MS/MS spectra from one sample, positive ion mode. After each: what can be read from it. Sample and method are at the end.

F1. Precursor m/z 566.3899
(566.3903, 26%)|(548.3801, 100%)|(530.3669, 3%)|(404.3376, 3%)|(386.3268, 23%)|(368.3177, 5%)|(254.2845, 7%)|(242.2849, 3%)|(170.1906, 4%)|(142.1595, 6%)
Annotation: C28H56NO10+; most likely C28H55NO10 as [M+H]+. No structure assigned. Class: Organooxygen compounds. Confidence 0.96. Elutes at 4.3 min.
Peak formulas, by exact mass: 142.1595 = C9H20N+; 254.2845 = C17H36N+; 368.3177 = C22H42NO3+ loss of C6H14O7; 386.3268 = C22H44NO4+ loss of C6H12O6; 548.3801 = C28H54NO9+ loss of H2O; 566.3903 = C28H56NO10+ (precursor)

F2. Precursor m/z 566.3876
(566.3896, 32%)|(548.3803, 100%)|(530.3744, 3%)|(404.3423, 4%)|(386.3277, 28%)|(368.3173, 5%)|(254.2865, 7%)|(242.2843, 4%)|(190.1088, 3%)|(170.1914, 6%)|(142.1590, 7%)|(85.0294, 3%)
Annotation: C28H56NO10+; most likely C28H55NO10 as [M+H]+. No structure assigned. Class: Organooxygen compounds. Confidence 0.96. Elutes at 4.3 min.
Peak formulas, by exact mass: 142.1590 = C9H20N+; 170.1914 = C11H24N+; 254.2865 = C17H36N+; 368.3173 = C22H42NO3+ loss of C6H14O7; 386.3277 = C22H44NO4+ loss of C6H12O6; 548.3803 = C28H54NO9+ loss of H2O; 566.3896 = C28H56NO10+ (precursor)

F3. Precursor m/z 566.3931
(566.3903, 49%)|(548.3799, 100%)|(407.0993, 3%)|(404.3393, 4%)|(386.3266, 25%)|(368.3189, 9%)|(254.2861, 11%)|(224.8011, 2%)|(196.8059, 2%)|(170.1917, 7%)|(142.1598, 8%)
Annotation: C28H56NO10+; most likely C28H55NO10 as [M+H]+. No structure assigned. Class: Organooxygen compounds. Confidence 0.96. Elutes at 4.3 min.
Peak formulas, by exact mass: 142.1598 = C9H20N+; 170.1917 = C11H24N+; 254.2861 = C17H36N+; 368.3189 = C22H42NO3+ loss of C6H14O7; 404.3393 = C22H46NO5+ loss of C6H10O5; 548.3799 = C28H54NO9+ loss of H2O; 566.3903 = C28H56NO10+ (precursor)

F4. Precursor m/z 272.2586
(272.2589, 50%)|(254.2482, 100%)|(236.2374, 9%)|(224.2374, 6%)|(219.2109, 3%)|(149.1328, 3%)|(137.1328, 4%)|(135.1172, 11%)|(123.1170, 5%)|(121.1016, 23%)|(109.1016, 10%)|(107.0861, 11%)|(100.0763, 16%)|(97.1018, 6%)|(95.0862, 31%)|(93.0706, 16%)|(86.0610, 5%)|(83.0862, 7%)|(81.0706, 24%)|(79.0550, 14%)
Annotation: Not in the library, but it fragments like SPB 17:1;O2 offset by -14.0157 = -CH2. That gives C16H33NO2 ([M+H]+). Treat the relationship as a lead only. Elutes at 4.3 min.
Peak formulas, by exact mass: 79.0550 = C6H7+ loss of C10H27NO2; 81.0706 = C6H9+ loss of C10H25NO2; 83.0862 = C6H11+ loss of C10H23NO2; 86.0610 = C4H8NO+ loss of C12H26O; 93.0706 = C7H9+ loss of C9H25NO2; 95.0862 = C7H11+ loss of C9H23NO2; 97.1018 = C7H13+ loss of C9H21NO2; 100.0763 = C5H10NO+ loss of C11H24O; 107.0861 = C8H11+ loss of C8H23NO2; 109.1016 = C8H13+ loss of C8H21NO2; 121.1016 = C9H13+ loss of C7H21NO2; 123.1170 = C9H15+ loss of C7H19NO2; 135.1172 = C10H15+ loss of C6H19NO2; 137.1328 = C10H17+ loss of C6H17NO2; 149.1328 = C11H17+ loss of C5H17NO2; 224.2374 = C15H30N+ loss of CH4O2; 254.2482 = C16H32NO+ loss of H2O; 272.2589 = C16H34NO2+ (precursor)

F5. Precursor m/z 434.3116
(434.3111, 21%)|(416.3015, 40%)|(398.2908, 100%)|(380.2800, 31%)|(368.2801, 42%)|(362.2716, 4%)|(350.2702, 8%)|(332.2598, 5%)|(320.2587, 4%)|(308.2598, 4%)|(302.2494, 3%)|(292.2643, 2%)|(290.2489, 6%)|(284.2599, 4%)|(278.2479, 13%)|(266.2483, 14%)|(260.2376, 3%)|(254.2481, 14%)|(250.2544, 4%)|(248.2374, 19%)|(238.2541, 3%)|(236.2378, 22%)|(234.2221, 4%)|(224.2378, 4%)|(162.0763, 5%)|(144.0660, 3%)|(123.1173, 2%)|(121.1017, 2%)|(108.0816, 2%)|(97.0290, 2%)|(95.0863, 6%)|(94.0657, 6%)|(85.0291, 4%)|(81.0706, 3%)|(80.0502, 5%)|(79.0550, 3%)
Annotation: C22H44NO7+; most likely C22H43NO7 as [M+H]+. No structure assigned. Confidence 0.96. Elutes at 4.3 min.
Peak formulas, by exact mass: 80.0502 = C5H6N+; 94.0657 = C6H8N+; 95.0863 = C7H11+; 162.0763 = C6H12NO4+; 224.2378 = C15H30N+; 236.2378 = C16H30N+ loss of C6H14O7; 250.2544 = C17H32N+ loss of C5H12O7; 254.2481 = C16H32NO+ loss of C6H12O6; 266.2483 = C17H32NO+ loss of C5H12O6; 290.2489 = C19H32NO+ loss of C3H12O6; 332.2598 = C21H34NO2+ loss of CH10O5; 350.2702 = C21H36NO3+ loss of CH8O4; 368.2801 = C21H38NO4+ loss of CH6O3; 380.2800 = C22H38NO4+ loss of 3 H2O; 398.2908 = C22H40NO5+ loss of 2 H2O; 416.3015 = C22H42NO6+ loss of H2O; 434.3111 = C22H44NO7+ (precursor)

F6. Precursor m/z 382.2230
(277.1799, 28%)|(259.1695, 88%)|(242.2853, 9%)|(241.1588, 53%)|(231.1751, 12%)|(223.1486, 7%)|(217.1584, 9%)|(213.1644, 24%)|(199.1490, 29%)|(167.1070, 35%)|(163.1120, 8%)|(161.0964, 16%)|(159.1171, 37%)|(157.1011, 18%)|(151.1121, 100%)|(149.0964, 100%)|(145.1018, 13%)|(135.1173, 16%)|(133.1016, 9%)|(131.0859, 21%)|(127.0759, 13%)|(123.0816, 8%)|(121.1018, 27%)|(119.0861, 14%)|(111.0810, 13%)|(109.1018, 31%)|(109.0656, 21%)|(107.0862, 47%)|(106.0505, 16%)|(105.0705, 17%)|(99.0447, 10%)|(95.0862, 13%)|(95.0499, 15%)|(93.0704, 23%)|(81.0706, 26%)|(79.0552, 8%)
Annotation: Composition C20H32NO6+; not identified further. Confidence 0.99. Elutes at 4.5 min.
Peak formulas, by exact mass: 79.0552 = C6H7+; 81.0706 = C6H9+; 93.0704 = C7H9+; 95.0499 = C6H7O+; 95.0862 = C7H11+; 99.0447 = C5H7O2+; 105.0705 = C8H9+; 106.0505 = C3H8NO3+; 107.0862 = C8H11+; 109.0656 = C7H9O+; 109.1018 = C8H13+; 111.0810 = C7H11O+; 119.0861 = C9H11+; 121.1018 = C9H13+; 123.0816 = C8H11O+; 127.0759 = C7H11O2+; 131.0859 = C10H11+; 133.1016 = C10H13+; 135.1173 = C10H15+; 145.1018 = C11H13+; 149.0964 = C10H13O+; 151.1121 = C10H15O+; 157.1011 = C12H13+; 159.1171 = C12H15+; 161.0964 = C11H13O+; 163.1120 = C11H15O+; 167.1070 = C10H15O2+; 199.1490 = C15H19+ loss of C5H13NO6; 213.1644 = C16H21+ loss of C4H11NO6; 223.1486 = C17H19+ loss of C3H13NO6; 231.1751 = C16H23O+ loss of C4H9NO5; 259.1695 = C17H23O2+ loss of C3H9NO4

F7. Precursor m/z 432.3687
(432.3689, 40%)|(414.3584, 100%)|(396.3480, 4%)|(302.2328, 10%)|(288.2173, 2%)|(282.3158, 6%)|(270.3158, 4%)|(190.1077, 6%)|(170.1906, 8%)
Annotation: C24H50NO5+; most likely C24H49NO5 as [M+H]+. No structure assigned. Class: Organooxygen compounds. Confidence 0.97. Elutes at 4.8 min.
Peak formulas, by exact mass: 170.1906 = C11H24N+; 190.1077 = C8H16NO4+; 270.3158 = C18H40N+ loss of C6H10O5; 282.3158 = C19H40N+ loss of C5H10O5; 302.2328 = C16H32NO4+ loss of C8H18O; 414.3584 = C24H48NO4+ loss of H2O; 432.3689 = C24H50NO5+ (precursor)

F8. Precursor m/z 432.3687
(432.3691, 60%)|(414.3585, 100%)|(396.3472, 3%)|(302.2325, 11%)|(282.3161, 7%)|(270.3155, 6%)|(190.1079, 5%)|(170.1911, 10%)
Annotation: C24H50NO5+; most likely C24H49NO5 as [M+H]+. No structure assigned. Class: Organooxygen compounds. Confidence 0.97. Elutes at 4.9 min.
Peak formulas, by exact mass: 170.1911 = C11H24N+; 190.1079 = C8H16NO4+; 282.3161 = C19H40N+ loss of C5H10O5; 414.3585 = C24H48NO4+ loss of H2O; 432.3691 = C24H50NO5+ (precursor)

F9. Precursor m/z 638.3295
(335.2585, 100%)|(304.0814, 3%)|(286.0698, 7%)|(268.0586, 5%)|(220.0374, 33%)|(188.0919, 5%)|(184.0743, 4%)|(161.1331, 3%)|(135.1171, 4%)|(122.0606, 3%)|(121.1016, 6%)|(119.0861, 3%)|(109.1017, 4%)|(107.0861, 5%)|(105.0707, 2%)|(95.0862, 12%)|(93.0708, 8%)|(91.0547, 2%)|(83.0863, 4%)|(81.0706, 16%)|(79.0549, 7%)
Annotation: Composition C29H53NO12P+; not identified further. Class: Glycerophospholipids. Confidence 0.98. Elutes at 5.0 min.
Peak formulas, by exact mass: 79.0549 = C6H7+; 81.0706 = C6H9+; 93.0708 = C7H9+; 95.0862 = C7H11+; 107.0861 = C8H11+; 109.1017 = C8H13+; 121.1016 = C9H13+; 135.1171 = C10H15+; 188.0919 = C8H14NO4+; 220.0374 = C7H11NO5P+; 268.0586 = C8H15NO7P+; 286.0698 = C8H17NO8P+; 335.2585 = C21H35O3+

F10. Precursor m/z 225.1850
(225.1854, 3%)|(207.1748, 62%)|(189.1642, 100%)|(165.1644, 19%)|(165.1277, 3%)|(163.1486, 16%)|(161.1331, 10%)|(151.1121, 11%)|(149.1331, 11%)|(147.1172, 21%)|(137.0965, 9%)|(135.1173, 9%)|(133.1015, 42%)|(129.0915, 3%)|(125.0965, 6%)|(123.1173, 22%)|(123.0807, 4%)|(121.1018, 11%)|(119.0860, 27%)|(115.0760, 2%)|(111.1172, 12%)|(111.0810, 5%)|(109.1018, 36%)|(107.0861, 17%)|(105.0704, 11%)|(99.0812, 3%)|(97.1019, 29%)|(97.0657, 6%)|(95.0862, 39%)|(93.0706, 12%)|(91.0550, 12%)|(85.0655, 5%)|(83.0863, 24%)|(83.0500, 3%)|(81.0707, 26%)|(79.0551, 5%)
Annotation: Composition C14H25O2+; not identified further. Confidence 1.00. Elutes at 5.0 min.
Peak formulas, by exact mass: 79.0551 = C6H7+ loss of C8H18O2; 81.0707 = C6H9+ loss of C8H16O2; 83.0863 = C6H11+ loss of C8H14O2; 85.0655 = C5H9O+ loss of C9H16O; 91.0550 = C7H7+ loss of C7H18O2; 93.0706 = C7H9+ loss of C7H16O2; 95.0862 = C7H11+ loss of C7H14O2; 97.0657 = C6H9O+ loss of C8H16O; 97.1019 = C7H13+ loss of C7H12O2; 105.0704 = C8H9+ loss of C6H16O2; 107.0861 = C8H11+ loss of C6H14O2; 109.1018 = C8H13+ loss of C6H12O2; 111.0810 = C7H11O+ loss of C7H14O; 111.1172 = C8H15+ loss of C6H10O2; 119.0860 = C9H11+ loss of C5H14O2; 121.1018 = C9H13+ loss of C5H12O2; 123.1173 = C9H15+ loss of C5H10O2; 125.0965 = C8H13O+ loss of C6H12O; 135.1173 = C10H15+ loss of C4H10O2; 137.0965 = C9H13O+ loss of C5H12O; 147.1172 = C11H15+ loss of C3H10O2; 149.1331 = C11H17+ loss of C3H8O2; 151.1121 = C10H15O+ loss of C4H10O; 161.1331 = C12H17+ loss of C2H8O2; 163.1486 = C12H19+ loss of C2H6O2; 165.1644 = C12H21+ loss of C2H4O2; 189.1642 = C14H21+ loss of 2 H2O; 207.1748 = C14H23O+ loss of H2O; 225.1854 = C14H25O2+ (precursor)

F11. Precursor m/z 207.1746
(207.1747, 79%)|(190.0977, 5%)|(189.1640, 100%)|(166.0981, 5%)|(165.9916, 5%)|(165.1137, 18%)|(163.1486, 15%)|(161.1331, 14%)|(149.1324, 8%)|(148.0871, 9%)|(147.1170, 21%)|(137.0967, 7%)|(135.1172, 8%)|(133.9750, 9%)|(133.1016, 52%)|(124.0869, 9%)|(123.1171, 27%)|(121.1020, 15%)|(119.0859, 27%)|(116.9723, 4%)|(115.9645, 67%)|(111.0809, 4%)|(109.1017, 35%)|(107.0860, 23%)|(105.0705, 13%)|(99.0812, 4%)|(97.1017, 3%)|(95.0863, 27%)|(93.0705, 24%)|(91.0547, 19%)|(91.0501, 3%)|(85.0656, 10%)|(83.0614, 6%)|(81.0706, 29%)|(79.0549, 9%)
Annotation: Composition C14H23O+; not identified further. Confidence 1.00. Elutes at 5.0 min.
Peak formulas, by exact mass: 79.0549 = C6H7+ loss of C8H16O; 81.0706 = C6H9+ loss of C8H14O; 85.0656 = C5H9O+ loss of C9H14; 91.0547 = C7H7+ loss of C7H16O; 93.0705 = C7H9+ loss of C7H14O; 95.0863 = C7H11+ loss of C7H12O; 105.0705 = C8H9+ loss of C6H14O; 107.0860 = C8H11+ loss of C6H12O; 109.1017 = C8H13+ loss of C6H10O; 111.0809 = C7H11O+ loss of C7H12; 119.0859 = C9H11+ loss of C5H12O; 121.1020 = C9H13+ loss of C5H10O; 123.1171 = C9H15+ loss of C5H8O; 133.1016 = C10H13+ loss of C4H10O; 135.1172 = C10H15+ loss of C4H8O; 137.0967 = C9H13O+ loss of C5H10; 147.1170 = C11H15+ loss of C3H8O; 149.1324 = C11H17+ loss of C3H6O; 161.1331 = C12H17+ loss of C2H6O; 163.1486 = C12H19+ loss of C2H4O; 189.1640 = C14H21+ loss of H2O; 207.1747 = C14H23O+ (precursor)

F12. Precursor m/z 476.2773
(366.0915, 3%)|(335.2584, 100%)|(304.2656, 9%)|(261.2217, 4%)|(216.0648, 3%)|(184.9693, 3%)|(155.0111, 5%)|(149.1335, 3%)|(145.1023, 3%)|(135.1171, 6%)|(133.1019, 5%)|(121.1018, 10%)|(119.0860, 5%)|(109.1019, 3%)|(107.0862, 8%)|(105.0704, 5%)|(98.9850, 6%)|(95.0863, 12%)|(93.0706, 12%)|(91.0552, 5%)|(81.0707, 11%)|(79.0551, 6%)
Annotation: lysophosphatidylethanolamine; LPE 18:3; C23H42NO7P; [M+H]+. Elutes at 5.2 min.
Peak formulas, by exact mass: 79.0551 = C6H7+; 81.0707 = C6H9+; 91.0552 = C7H7+; 93.0706 = C7H9+; 95.0863 = C7H11+; 98.9850 = H4O4P+; 105.0704 = C8H9+; 107.0862 = C8H11+; 119.0860 = C9H11+; 121.1018 = C9H13+; 133.1019 = C10H13+; 135.1171 = C10H15+; 155.0111 = C3H8O5P+; 304.2656 = C20H34NO+ loss of C3H9O6P; 335.2584 = C21H35O3+ loss of C2H8NO4P

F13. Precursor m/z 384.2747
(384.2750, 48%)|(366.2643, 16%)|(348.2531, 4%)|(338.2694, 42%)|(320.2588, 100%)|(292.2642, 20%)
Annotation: Composition C21H38NO5+; not identified further. Class: Carboxylic acids and derivatives. Confidence 0.94. Elutes at 5.3 min.
Peak formulas, by exact mass: 292.2642 = C19H34NO+ loss of C2H4O4; 320.2588 = C20H34NO2+ loss of CH2O2 + H2O; 338.2694 = C20H36NO3+ loss of CH2O2; 366.2643 = C21H36NO4+ loss of H2O; 384.2750 = C21H38NO5+ (precursor)

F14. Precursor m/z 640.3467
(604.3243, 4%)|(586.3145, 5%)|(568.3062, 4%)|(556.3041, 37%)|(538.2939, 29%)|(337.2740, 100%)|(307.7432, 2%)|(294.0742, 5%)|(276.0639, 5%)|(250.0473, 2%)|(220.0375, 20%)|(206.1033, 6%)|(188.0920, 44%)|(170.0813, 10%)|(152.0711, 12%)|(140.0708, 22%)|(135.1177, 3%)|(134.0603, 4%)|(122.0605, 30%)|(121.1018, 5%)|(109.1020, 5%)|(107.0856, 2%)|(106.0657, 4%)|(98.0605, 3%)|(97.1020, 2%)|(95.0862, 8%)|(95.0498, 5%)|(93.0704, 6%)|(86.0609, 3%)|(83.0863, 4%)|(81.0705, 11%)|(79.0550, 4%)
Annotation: C29H55NO12P+; most likely C29H54NO12P as [M+H]+. No structure assigned. Confidence 0.93. Elutes at 5.4 min.
Candidates for C29H54NO12P [M+H]+, with the chance of each: CCCCCC=CCC=CCCCCCCCC(=O)OCC(O)COP(=O)(O)OCCNCC1(O)OCC(O)C(O)C1O (0.39); CCCCCC=CCC=CCCCCCCCC(=O)OC(CO)COP(=O)(O)OCCNCC1(O)OCC(O)C(O)C1O (0.27); Hexosyl LPE 18:2, CCCCCC=CCC=CCCCCCCCC(=O)OC(CO)COP(=O)(O)OCCNC1OC(CO)C(O)C(O)C1O (0.06); not listed (0.28)
Peak formulas, by exact mass: 81.0705 = C6H9+; 83.0863 = C6H11+; 93.0704 = C7H9+; 95.0498 = C6H7O+; 95.0862 = C7H11+; 109.1020 = C8H13+; 121.1018 = C9H13+; 122.0605 = C7H8NO+; 140.0708 = C7H10NO2+; 152.0711 = C8H10NO2+; 170.0813 = C8H12NO3+; 188.0920 = C8H14NO4+; 206.1033 = C8H16NO5+; 220.0375 = C7H11NO5P+; 276.0639 = C10H15NO6P+; 294.0742 = C10H17NO7P+; 337.2740 = C21H37O3+; 538.2939 = C28H45NO7P+ loss of CH10O5; 568.3062 = C29H47NO8P+ loss of H8O4

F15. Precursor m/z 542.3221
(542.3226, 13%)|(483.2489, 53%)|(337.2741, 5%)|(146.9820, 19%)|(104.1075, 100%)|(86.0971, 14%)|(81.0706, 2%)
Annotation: C26H50NNaO7P+; most likely C26H50NO7P as [M+Na]+. No structure assigned. Class: Glycerophospholipids. Confidence 0.99. Elutes at 5.5 min.
Peak formulas, by exact mass: 86.0971 = C5H12N+; 104.1075 = C5H14NO+; 146.9820 = C2H5NaO4P+; 483.2489 = C23H41NaO7P+ loss of C3H9N; 542.3226 = C26H50NNaO7P+ (precursor)

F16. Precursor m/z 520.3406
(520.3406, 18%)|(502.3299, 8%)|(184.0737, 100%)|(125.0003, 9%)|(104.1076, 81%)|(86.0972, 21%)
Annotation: lysophosphatidylcholine; LPC 18:2; C26H50NO7P; [M+H]+. Double-bond position and branching are not determined. Elutes at 5.6 min.
Peak formulas, by exact mass: 86.0972 = C5H12N+; 104.1076 = C5H14NO+; 125.0003 = C2H6O4P+; 184.0737 = C5H15NO4P+; 502.3299 = C26H49NO6P+ loss of H2O; 520.3406 = C26H51NO7P+ (precursor)

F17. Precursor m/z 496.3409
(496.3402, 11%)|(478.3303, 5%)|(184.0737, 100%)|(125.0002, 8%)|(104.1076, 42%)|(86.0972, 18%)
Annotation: Lipid: LPC 16:0 (C24H50NO7P, [M+H]+). Elutes at 5.6 min.
Peak formulas, by exact mass: 86.0972 = C5H12N+; 104.1076 = C5H14NO+; 125.0002 = C2H6O4P+; 184.0737 = C5H15NO4P+; 478.3303 = C24H49NO6P+ loss of H2O; 496.3402 = C24H51NO7P+ (precursor)

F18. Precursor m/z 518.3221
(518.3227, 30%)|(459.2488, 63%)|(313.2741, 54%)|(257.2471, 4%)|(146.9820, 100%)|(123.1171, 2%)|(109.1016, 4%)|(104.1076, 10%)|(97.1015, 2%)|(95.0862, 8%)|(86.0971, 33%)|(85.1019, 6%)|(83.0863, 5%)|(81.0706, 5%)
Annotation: Level 3: C24H50NO7P | [M+Na]+ | LPC 16:0 or isomer. Class: lysophosphatidylcholine. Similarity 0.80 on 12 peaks. Elutes at 5.6 min.
Peak formulas, by exact mass: 81.0706 = C6H9+; 83.0863 = C6H11+; 85.1019 = C6H13+; 86.0971 = C5H12N+; 95.0862 = C7H11+; 97.1015 = C7H13+; 104.1076 = C5H14NO+; 109.1016 = C8H13+; 123.1171 = C9H15+; 146.9820 = C2H5NaO4P+; 313.2741 = C19H37O3+; 459.2488 = C21H41NaO7P+ loss of C3H9N; 518.3227 = C24H50NNaO7P+ (precursor)

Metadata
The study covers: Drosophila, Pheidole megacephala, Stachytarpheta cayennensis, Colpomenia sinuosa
Mass spectrometer: Q Exactive
This injection: material: insect; extract: methanol-water (4:1); latitude and longitude as deposited: 21.63 N, 158.04 W; method: C18 reverse phase, positive mode, Q Exactive
Data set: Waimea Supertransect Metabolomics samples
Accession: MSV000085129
